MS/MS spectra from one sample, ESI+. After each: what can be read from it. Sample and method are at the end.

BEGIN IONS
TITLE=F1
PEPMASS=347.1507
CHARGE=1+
112.8956 11
114.8929 4
130.0647 5 C9H8N+
148.0865 4 C8H10N3+
157.0757 46 C10H9N2+
185.0705 56 C11H9N2O+
188.0813 8 C10H10N3O+
191.0694 6 C9H9N3O2+•
212.0700 4 C13H10NO2+
300.1117 5
318.1254 4
329.1386 25 C20H17N4O+
330.1227 8 C20H16N3O2+
347.1492 100 C20H19N4O2+ (precursor)
END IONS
Best ion formula, uncertain: C20H19N4O2+. Confidence 0.79. It comes off at 2.1 min.

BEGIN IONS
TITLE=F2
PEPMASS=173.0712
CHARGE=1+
91.0540 5 C7H7+
105.1193 1
110.0598 2
117.0571 4 C8H7N+•
118.0649 32 C8H8N+
128.0492 4 C9H6N+
129.0049 1
145.0519 2
145.0756 2 C9H9N2+
146.0597 16 C9H8NO+
155.0600 22 C10H7N2+
156.0678 12 C10H8N2+•
158.0170 1
173.0705 100 C10H9N2O+ (precursor)
END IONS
The ion is C10H9N2O+. Confidence 1.00. It comes off at 2.1 min.

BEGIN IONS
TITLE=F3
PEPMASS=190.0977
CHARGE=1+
118.0649 11 C8H8N+
134.0601 2
137.9559 2
145.0756 5 C9H9N2+
146.0598 14 C9H8NO+
146.0663 3
155.0601 19 C10H7N2+
156.0678 12 C10H8N2+•
160.0751 4
161.0714 3
161.0786 26
172.0628 18 C10H8N2O+•
173.0706 100 C10H9N2O+
190.0968 3 C10H12N3O+ (precursor)
END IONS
Likely formula C10H11N3O ([M+H]+, ion C10H12N3O+). Confidence 0.74. It comes off at 2.1 min.

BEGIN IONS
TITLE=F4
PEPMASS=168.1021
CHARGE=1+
79.0543 1
80.0620 1
91.0542 98 C7H7+
95.0491 8 C6H7O+
108.0570 1
119.0490 38 C8H7O+
123.0804 1
136.0517 7
137.0595 3
151.0751 100 C9H11O2+
160.0755 2
END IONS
The ion is C9H14NO2+. Class: Phenols. Confidence 1.00. It comes off at 2.1 min.

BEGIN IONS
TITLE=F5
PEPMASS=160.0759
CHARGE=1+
59.0267 4
91.0543 30 C7H7+
115.0540 4 C9H7+
117.0570 10 C8H7N+•
119.0488 12 C8H7O+
131.9806 4
132.0804 9 C9H10N+
160.0753 100 C10H10NO+ (precursor)
END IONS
The ion is C10H10NO+. Confidence 1.00. It comes off at 2.1 min.

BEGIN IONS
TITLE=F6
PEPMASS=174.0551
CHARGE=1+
85.0522 4
118.0648 3
119.0682 4
128.0493 38 C9H6N+
146.0598 100 C9H8NO+
147.0630 4
156.0632 4
174.0544 25 C10H8NO2+ (precursor)
END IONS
Likely formula C10H7NO2 ([M+H]+, ion C10H8NO2+). Confidence 0.99. It comes off at 2.2 min.
Structure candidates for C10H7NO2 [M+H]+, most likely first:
0.47 2-quinolinecarboxylic acid, O=C(O)c1ccc2ccccc2n1
0.53 not listed

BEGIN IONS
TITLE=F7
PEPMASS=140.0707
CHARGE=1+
69.9390 2
80.0494 100 C5H6N+
107.0364 4
108.0443 89 C6H6NO+
108.8801 2
125.0516 2
140.0703 47 C7H10NO2+ (precursor)
END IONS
Likely formula C7H9NO2 ([M+H]+, ion C7H10NO2+). Confidence 0.92. It comes off at 2.2 min.

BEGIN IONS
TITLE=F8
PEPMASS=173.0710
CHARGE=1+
56.0619 1
91.0541 7 C7H7+
110.0598 2
117.0569 5 C8H7N+•
118.0649 33 C8H8N+
128.0493 5 C9H6N+
145.0521 3 C9H7NO+•
145.0756 2 C9H9N2+
146.0598 18 C9H8NO+
155.0600 26 C10H7N2+
156.0679 10 C10H8N2+•
173.0706 100 C10H9N2O+ (precursor)
END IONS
The ion is C10H9N2O+. Confidence 1.00. It comes off at 2.2 min.

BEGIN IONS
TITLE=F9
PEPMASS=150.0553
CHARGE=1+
63.0470 2
72.0851 3
77.0384 3
93.0571 3
94.0651 53 C6H8N+
95.0490 4
121.0645 4
122.0599 100 C7H8NO+
135.0439 3
150.0547 89 C8H8NO2+ (precursor)
END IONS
The ion is C8H8NO2+. Class: Pyridines and derivatives. Confidence 1.00. It comes off at 2.2 min.
Structure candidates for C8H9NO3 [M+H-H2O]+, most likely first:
0.30 Pyridoxal, Cc1ncc(CO)c(C=O)c1O
0.70 not listed

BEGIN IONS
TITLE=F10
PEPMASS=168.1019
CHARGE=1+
79.0542 2
80.0621 1
91.0542 95 C7H7+
95.0491 9 C6H7O+
108.0569 1
119.0490 37 C8H7O+
136.0518 7
137.0596 4
151.0751 100 C9H11O2+
160.0753 2
END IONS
The ion is C9H14NO2+. Confidence 1.00. It comes off at 2.2 min.

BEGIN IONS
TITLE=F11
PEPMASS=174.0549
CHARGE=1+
70.0541 3
87.1149 3
119.0685 4
128.0493 39 C9H6N+
146.0598 100 C9H8NO+
156.0635 6
157.0714 3
174.0547 19 C10H8NO2+ (precursor)
END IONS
Likely formula C10H7NO2 ([M+H]+, ion C10H8NO2+). Confidence 0.98. It comes off at 2.2 min.
Structure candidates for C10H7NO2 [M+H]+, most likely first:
0.47 2-quinolinecarboxylic acid, O=C(O)c1ccc2ccccc2n1
0.53 not listed

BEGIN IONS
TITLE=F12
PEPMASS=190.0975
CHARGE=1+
106.0649 2
118.0650 17 C8H8N+
128.0493 4
133.0755 2
134.0599 3
145.0520 3
145.0755 4
146.0600 11 C9H8NO+
155.0601 22 C10H7N2+
156.0677 12 C10H8N2+•
161.0705 3
172.0628 23 C10H8N2O+•
173.0706 100 C10H9N2O+
190.0972 5 C10H12N3O+ (precursor)
END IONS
Likely formula C10H11N3O ([M+H]+, ion C10H12N3O+). Confidence 0.76. It comes off at 2.3 min.

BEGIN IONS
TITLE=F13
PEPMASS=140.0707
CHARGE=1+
56.0161 6
57.9298 6
80.0494 100 C5H6N+
107.0364 6
108.0443 90 C6H6NO+
120.9938 6
136.0074 5
140.0705 49 C7H10NO2+ (precursor)
END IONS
Likely formula C7H9NO2 ([M+H]+, ion C7H10NO2+). Confidence 0.92. It comes off at 2.3 min.

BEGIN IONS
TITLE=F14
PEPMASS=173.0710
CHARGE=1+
89.9190 2
91.0541 4 C7H7+
110.0597 3
117.0571 5 C8H7N+•
118.0650 31 C8H8N+
128.0490 4 C9H6N+
145.0519 5 C9H7NO+•
145.0756 2 C9H9N2+
146.0596 18 C9H8NO+
155.0600 27 C10H7N2+
156.0680 12 C10H8N2+•
165.9671 2
171.0553 2
173.0706 100 C10H9N2O+ (precursor)
END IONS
The ion is C10H9N2O+. Confidence 1.00. It comes off at 2.3 min.

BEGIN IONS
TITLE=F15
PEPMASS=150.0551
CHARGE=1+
70.0938 5
94.0651 44 C6H8N+
122.0599 100 C7H8NO+
140.9599 5
150.0547 94 C8H8NO2+ (precursor)
END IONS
Likely formula C8H7NO2 ([M+H]+, ion C8H8NO2+). Confidence 0.94. It comes off at 2.3 min.
Structure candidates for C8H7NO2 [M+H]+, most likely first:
0.30 4-Hydroxymandelonitrile, N#CC(O)c1ccc(O)cc1
0.70 not listed

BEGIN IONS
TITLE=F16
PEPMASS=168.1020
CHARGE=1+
79.0541 1
91.0542 95 C7H7+
95.0491 9 C6H7O+
108.0570 2
119.0490 37 C8H7O+
123.0802 1
136.0516 7
137.0595 4
151.0750 100 C9H11O2+
160.0753 2
END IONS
The ion is C9H14NO2+. Confidence 1.00. It comes off at 2.3 min.

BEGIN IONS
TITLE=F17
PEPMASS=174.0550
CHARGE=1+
91.0541 6 C7H7+
92.0574 4
118.0650 15 C8H8N+
119.0683 20
128.0493 36 C9H6N+
129.0525 5
131.0600 3
145.0756 8
146.0598 100 C9H8NO+
147.0628 13
156.0632 21
157.0710 7
169.0756 3
174.0548 25 C10H8NO2+ (precursor)
END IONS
The ion is C10H8NO2+. Another ion of the same compound would help confirm this. Confidence 0.95. It comes off at 2.3 min.

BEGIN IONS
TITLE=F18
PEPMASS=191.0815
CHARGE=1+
91.0542 6 C7H7+
106.0651 8 C7H8N+
117.0572 3
118.0650 10 C8H8N+
119.0683 3
134.0599 29 C8H8NO+
146.0598 26 C9H8NO+
147.0629 2
156.0630 5
162.0546 100 C9H8NO2+
173.0714 13 C10H9N2O+
174.0547 19 C10H8NO2+
174.0737 21
191.0811 8 C10H11N2O2+ (precursor)
END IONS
The ion is C10H11N2O2+. Confidence 1.00. It comes off at 2.4 min.

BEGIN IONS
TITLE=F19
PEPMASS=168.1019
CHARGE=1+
79.0540 1
80.0619 1
91.0542 100 C7H7+
95.0491 8 C6H7O+
108.0567 1
119.0490 36 C8H7O+
136.0516 7
137.0595 4
151.0750 97 C9H11O2+
160.0755 2
END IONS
The ion is C9H14NO2+. Confidence 1.00. It comes off at 2.4 min.

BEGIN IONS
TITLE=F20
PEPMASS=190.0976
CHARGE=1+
91.0542 2
118.0650 18 C8H8N+
128.0494 2
133.0759 2
134.0599 2
145.0519 3
145.0757 4 C9H9N2+
146.0598 13 C9H8NO+
155.0601 25 C10H7N2+
156.0679 12 C10H8N2+•
161.0706 4 C9H9N2O+
172.0628 22 C10H8N2O+•
173.0706 100 C10H9N2O+
190.0972 4 C10H12N3O+ (precursor)
END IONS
Likely formula C10H11N3O ([M+H]+, ion C10H12N3O+). Confidence 0.76. It comes off at 2.5 min.

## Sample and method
Acquired on: Thermo Fusion
Run type: standard
Material: metabolite standards
Method: positive ion mode
Project: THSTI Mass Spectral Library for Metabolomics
